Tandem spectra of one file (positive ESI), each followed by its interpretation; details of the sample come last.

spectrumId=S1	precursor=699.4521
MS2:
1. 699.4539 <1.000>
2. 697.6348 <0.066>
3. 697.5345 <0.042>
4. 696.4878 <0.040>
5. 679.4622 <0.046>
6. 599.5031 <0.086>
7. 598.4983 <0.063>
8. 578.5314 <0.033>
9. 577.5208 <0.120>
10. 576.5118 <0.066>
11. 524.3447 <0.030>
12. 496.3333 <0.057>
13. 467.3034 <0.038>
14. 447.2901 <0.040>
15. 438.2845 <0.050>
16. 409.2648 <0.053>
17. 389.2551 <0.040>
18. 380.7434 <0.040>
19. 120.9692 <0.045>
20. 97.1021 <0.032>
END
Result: Unassigned. tR 12.5 min.

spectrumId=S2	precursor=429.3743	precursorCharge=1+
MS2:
1. 429.3755 <0.166> (C29H49O2+ (precursor))
2. 411.3643 <0.018>
3. 401.3446 <0.018>
4. 303.2310 <0.031>
5. 289.2139 <0.022>
6. 275.1962 <0.017>
7. 261.1826 <0.031>
8. 247.1689 <0.038>
9. 233.1555 <0.052> (C15H21O2+)
10. 219.1390 <0.107> (C14H19O2+)
11. 206.1253 <0.028>
12. 205.1233 <0.185> (C13H17O2+)
13. 203.1029 <0.020>
14. 201.1272 <0.032>
15. 192.1105 <0.025>
16. 191.1064 <0.157> (C12H15O2+)
17. 190.1005 <0.027>
18. 187.1106 <0.046>
19. 178.0943 <0.018>
20. 177.1306 <0.029>
21. 177.0913 <0.162> (C11H13O2+)
22. 176.0826 <0.028>
23. 175.1127 <0.072> (C12H15O+)
24. 166.0964 <0.095>
25. 165.0917 <1.000> (C10H13O2+)
26. 164.1145 <0.017>
27. 163.1126 <0.155> (C11H15O+)
28. 161.0955 <0.017>
29. 151.0754 <0.026>
30. 150.1003 <0.026>
31. 149.0970 <0.123> (C10H13O+)
32. 139.0771 <0.023>
33. 137.0965 <0.050> (C9H13O+)
34. 135.1161 <0.020>
35. 135.0797 <0.051>
36. 95.0865 <0.022>
END
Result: Composition C29H49O2+; not identified further. Likely class: Prenol lipids. tR 10.6 min.
Chance of each structure: Cc1c(C)c2c(c(C)c1O)C=CC(C)(CCCC(C)CCCC(C)CCCC(C)C)O2 as [M+H]+, p=12%; Tocopherylquinone, CC1=C(C)C(=O)C(CCC(C)(O)CCCC(C)CCCC(C)CCCC(C)C)=C(C)C1=O as [M+H-H2O]+, p=9%; Cc1c(C)c2c(c(C)c1O)CCC(C)(CCCC(C)CCCC(C)CCCC(C)(C)O)O2 as [M+H-H2O]+, p=4%; 13-hydroxy-alpha-tocopherol, Cc1c(C)c2c(c(C)c1O)CCC(C)(CCCC(C)CCCC(C)CCCC(C)CO)O2 as [M+H-H2O]+, p=3%; something else, p=72%

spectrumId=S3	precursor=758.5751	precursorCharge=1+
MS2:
1. 758.5721 <0.108> (C42H81NO8P+ (precursor))
2. 756.9987 <0.087>
3. 756.5857 <0.015>
4. 756.4705 <0.117>
5. 755.6016 <0.016>
6. 755.4602 <0.186>
7. 664.4591 <0.015>
8. 663.4561 <0.037>
9. 631.5674 <0.018>
10. 608.4185 <0.017>
11. 607.3992 <0.054>
12. 551.3259 <0.017>
13. 185.0799 <0.043>
14. 184.0746 <1.000> (C5H15NO4P+)
15. 124.9993 <0.022>
16. 101.0719 <0.244>
17. 98.0721 <0.016>
18. 86.0969 <0.022>
END
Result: [M+H]+ of PC 34:2, C42H80NO8P (rule-based lipid annotation). tR 11.9 min.

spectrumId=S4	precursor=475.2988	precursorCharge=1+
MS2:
1. 473.3398 <0.048>
2. 419.2377 <0.091> (C24H36O4P+ (loss of C4H8))
3. 364.1726 <0.158>
4. 363.1720 <0.791> (C20H28O4P+)
5. 308.1147 <0.168>
6. 307.1099 <1.000> (C16H20O4P+)
7. 269.0569 <0.037>
8. 252.0504 <0.122>
9. 251.0470 <0.705> (C12H12O4P+)
END
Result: Ion C28H44O4P+, likely [M+H]+ of C28H43O4P; structure open. Likely class: Organic phosphoric acids and derivatives. tR 10.5 min.
Chance of each structure for C28H43O4P [M+H]+: bis(2,4-ditert-butylphenyl) hydrogen phosphate, CC(C)(C)c1ccc(OP(=O)(O)Oc2ccc(C(C)(C)C)cc2C(C)(C)C)c(C(C)(C)C)c1, p=30%; bis(2,6-ditert-butylphenyl) hydrogen phosphate, CC(C)(C)c1cccc(C(C)(C)C)c1OP(=O)(O)Oc1c(C(C)(C)C)cccc1C(C)(C)C, p=7%; CC(C)(C)CC(C)(C)c1ccc(OP(=O)(O)Oc2ccc(C(C)(C)CC(C)(C)C)cc2)cc1, p=4%; bis(3,5-ditert-butylphenyl) hydrogen phosphate, CC(C)(C)c1cc(OP(=O)(O)Oc2cc(C(C)(C)C)cc(C(C)(C)C)c2)cc(C(C)(C)C)c1, p=3%; something else, p=56%

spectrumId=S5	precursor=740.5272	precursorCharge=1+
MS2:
1. 738.4988 <0.057>
2. 737.5182 <0.100>
3. 604.5458 <0.075>
4. 603.5417 <0.206> (C39H71O4+)
5. 601.5089 <0.145>
6. 600.5068 <0.676>
7. 599.5025 <1.000> (C39H67O4+)
8. 457.2398 <0.038>
9. 337.2703 <0.073>
10. 307.2856 <0.035>
11. 306.2807 <0.081> (C20H36NO+)
12. 263.2376 <0.143> (C18H31O+)
13. 245.2246 <0.034>
14. 164.0068 <0.043>
15. 163.1425 <0.036>
16. 109.1020 <0.067> (C8H13+)
17. 95.0869 <0.036>
18. 87.0437 <0.035>
19. 81.0731 <0.058>
END
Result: PE 36:4, C41H74NO8P, [M+H]+; phosphatidylethanolamine by its class-specific fragments. tR 10.9 min.

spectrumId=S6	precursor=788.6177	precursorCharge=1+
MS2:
1. 788.6184 <0.097> (C44H87NO8P+ (precursor))
2. 787.0424 <0.276>
3. 786.5396 <0.286>
4. 786.0375 <0.033>
5. 785.5367 <0.033>
6. 605.5499 <0.010>
7. 185.0773 <0.055>
8. 184.0738 <1.000> (C5H15NO4P+)
9. 125.0001 <0.014>
END
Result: Level 3: PC 36:1 | C44H86NO8P | [M+H]+. tR 10.1 min.

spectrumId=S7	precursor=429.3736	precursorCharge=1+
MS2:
1. 429.3742 <0.139> (C29H49O2+ (precursor))
2. 411.3629 <0.019>
3. 303.2333 <0.015>
4. 289.2174 <0.026>
5. 275.2006 <0.013>
6. 261.1837 <0.014>
7. 247.1702 <0.024>
8. 233.1533 <0.031>
9. 219.1391 <0.076> (C14H19O2+)
10. 215.1450 <0.017>
11. 206.1259 <0.019>
12. 205.1228 <0.134> (C13H17O2+)
13. 201.1289 <0.022>
14. 192.1132 <0.019>
15. 191.1070 <0.103> (C12H15O2+)
16. 187.1124 <0.031>
17. 179.1062 <0.015>
18. 178.0964 <0.021>
19. 177.1269 <0.019>
20. 177.0914 <0.117> (C11H13O2+)
21. 175.1126 <0.043> (C12H15O+)
22. 173.1324 <0.020>
23. 173.0962 <0.014>
24. 166.0956 <0.093>
25. 165.0915 <1.000> (C10H13O2+)
26. 164.0840 <0.152> (C10H12O2+•)
27. 163.1123 <0.096> (C11H15O+)
28. 159.1205 <0.014>
29. 151.0757 <0.013>
30. 149.0963 <0.075> (C10H13O+)
31. 139.0759 <0.022>
32. 137.0969 <0.041> (C9H13O+)
33. 136.0892 <0.016>
34. 135.0807 <0.021>
35. 121.1009 <0.019>
36. 109.1016 <0.013>
END
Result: Composition C29H49O2+; not identified further. Likely class: Prenol lipids. tR 11.1 min.

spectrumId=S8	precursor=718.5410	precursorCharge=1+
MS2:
1. 716.5419 <0.021>
2. 716.4897 <0.022>
3. 715.5227 <0.041>
4. 623.5003 <0.024>
5. 621.4861 <0.020>
6. 604.5445 <0.036>
7. 603.5332 <0.065>
8. 601.5272 <0.031>
9. 599.5053 <0.021>
10. 579.5289 <0.096>
11. 578.5261 <0.541> (C33H73NO4P+)
12. 577.5217 <1.000> (C37H69O4+)
13. 577.4017 <0.021>
14. 576.5061 <0.050>
15. 575.5014 <0.099>
16. 340.2966 <0.025>
17. 339.2903 <0.073> (C21H39O3+)
18. 313.2728 <0.050> (C19H37O3+)
19. 308.2942 <0.053> (C20H38NO+)
20. 306.2792 <0.061> (C20H36NO+)
21. 282.2782 <0.074> (C18H36NO+)
22. 265.2541 <0.060> (C18H33O+)
23. 263.2393 <0.022>
24. 247.2427 <0.029>
25. 240.2393 <0.022>
26. 239.2362 <0.057> (C16H31O+)
27. 149.1344 <0.027>
28. 137.1358 <0.019>
29. 135.1162 <0.026>
30. 123.1215 <0.019>
31. 121.1029 <0.033>
32. 120.9710 <0.021>
33. 117.0945 <0.022>
34. 111.1185 <0.021>
35. 109.1027 <0.035>
36. 83.0873 <0.024>
END
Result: [M+H]+ of PE 34:1, C39H76NO8P (rule-based lipid annotation). tR 10.7 min.

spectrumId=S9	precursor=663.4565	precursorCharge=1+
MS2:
1. 663.4570 <0.205> (C42H64O4P+ (precursor))
2. 609.4006 <0.043>
3. 608.3967 <0.200>
4. 607.3930 <0.496> (C38H56O4P+ (loss of C4H8))
5. 553.3358 <0.053>
6. 552.3340 <0.280>
7. 551.3302 <0.733> (C34H48O4P+)
8. 497.2749 <0.055>
9. 496.2709 <0.319>
10. 495.2674 <1.000> (C30H40O4P+)
11. 441.2101 <0.011>
12. 440.2088 <0.070>
13. 439.2050 <0.264> (C26H32O4P+)
14. 383.1429 <0.056> (C22H24O4P+)
15. 363.1676 <0.014>
16. 307.1087 <0.013>
END
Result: [M+H]+, C42H63O4P, CC(C)(C)c1ccc(OP(=O)(Oc2ccc(C(C)(C)C)cc2C(C)(C)C)Oc2ccc(C(C)(C)C)cc2C(C)(C)C)c(C(C)(C)C)c1, Tris(2,4-di-tert-butylphenyl)phosphate [level 2]. (Organic acids and derivatives > Organic phosphoric acids and derivatives). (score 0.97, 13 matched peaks). tR 11.8 min.

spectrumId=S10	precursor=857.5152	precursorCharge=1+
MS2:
1. 857.5142 <0.305> (C43H79NaO13P+ (precursor))
2. 615.4956 <0.013>
3. 598.4884 <0.025>
4. 597.4844 <0.056>
5. 577.5104 <0.022>
6. 576.5079 <0.076>
7. 575.5043 <0.182>
8. 415.2219 <0.012>
9. 301.0288 <0.011>
10. 285.0229 <0.015>
11. 284.0229 <0.075>
12. 283.0189 <1.000> (C6H13NaO9P+)
13. 265.0087 <0.016>
END
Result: Ion C43H79NaO13P+, likely [M+Na]+ of C43H79O13P; structure open. Likely class: Glycerophospholipids. tR 13.1 min.

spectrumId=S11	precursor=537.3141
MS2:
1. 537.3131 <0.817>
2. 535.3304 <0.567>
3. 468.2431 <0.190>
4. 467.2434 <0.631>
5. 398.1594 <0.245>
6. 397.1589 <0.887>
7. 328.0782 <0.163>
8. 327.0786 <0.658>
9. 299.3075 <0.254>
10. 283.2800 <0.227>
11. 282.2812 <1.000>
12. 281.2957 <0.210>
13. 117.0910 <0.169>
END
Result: Unknown. tR 10.4 min.

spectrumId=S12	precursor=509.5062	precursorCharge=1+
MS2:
1. 509.5043 <0.067> (C32H65N2O2+ (precursor))
2. 507.5282 <0.056>
3. 507.3286 <0.080>
4. 506.5318 <0.081>
5. 479.3283 <0.040>
6. 310.3138 <0.063> (C20H40NO+)
7. 300.3111 <0.057>
8. 299.3054 <0.169> (C18H39N2O+)
9. 283.2854 <0.185>
10. 282.2787 <1.000> (C18H36NO+)
11. 281.2949 <0.127> (C18H37N2+)
12. 271.2748 <0.146> (C16H35N2O+)
13. 255.2524 <0.162>
14. 254.2484 <0.696> (C16H32NO+)
15. 254.2053 <0.043>
16. 253.2647 <0.155> (C16H33N2+)
17. 226.2171 <0.081> (C14H28NO+)
18. 191.0047 <0.041>
19. 174.9931 <0.042>
20. 158.9979 <0.034>
21. 121.0993 <0.034>
END
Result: Ion C32H65N2O2+, likely [M+H]+ of C32H64N2O2; structure open. tR 11.2 min.
Chance of each structure for C32H64N2O2 [M+H]+: N-[2-(tetradecanoylamino)ethyl]hexadecanamide, CCCCCCCCCCCCCCCC(=O)NCCNC(=O)CCCCCCCCCCCCC, p=50%; something else, p=50%

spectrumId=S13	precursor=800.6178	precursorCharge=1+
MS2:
1. 800.6129 <0.019> (C45H87NO8P+ (precursor))
2. 662.6158 <0.018>
3. 661.6066 <0.108>
4. 660.6025 <0.561>
5. 659.7095 <0.013>
6. 659.5993 <1.000> (C43H79O4+)
7. 623.5009 <0.016>
8. 397.3675 <0.043> (C25H49O3+)
9. 366.3734 <0.021>
10. 337.2767 <0.031>
11. 323.3336 <0.013>
12. 307.2884 <0.010>
13. 306.2779 <0.043>
14. 305.3229 <0.012>
15. 263.2358 <0.036>
16. 245.2278 <0.016>
17. 184.0725 <0.066>
18. 146.9856 <0.010>
19. 137.1340 <0.014>
20. 123.1175 <0.014>
21. 109.1037 <0.012>
22. 95.0865 <0.020>
END
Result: Composition C45H87NO8P+; not identified further. tR 10.6 min.

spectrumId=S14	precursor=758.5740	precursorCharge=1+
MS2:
1. 758.5659 <0.085> (C42H81NO8P+ (precursor))
2. 756.9988 <0.142>
3. 756.4930 <0.185>
4. 756.1915 <0.031>
5. 755.8525 <0.057>
6. 755.5224 <0.144>
7. 755.4633 <0.305>
8. 755.1779 <0.157>
9. 754.8515 <0.083>
10. 184.0741 <1.000> (C5H15NO4P+)
END
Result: Lipid: PC 34:2 (C42H80NO8P, [M+H]+). Sum composition; the individual chains are not resolved. tR 12.5 min.

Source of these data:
Source given for the study: food metagenome
MS platform: maXis
Preparation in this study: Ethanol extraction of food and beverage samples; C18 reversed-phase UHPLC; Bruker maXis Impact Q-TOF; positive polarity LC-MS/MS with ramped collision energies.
Material: food and beverage
Method: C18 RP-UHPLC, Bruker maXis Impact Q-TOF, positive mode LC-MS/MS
Extract: ethanol
Study: Global Foodomics dataset 3500
Tags: food
Repository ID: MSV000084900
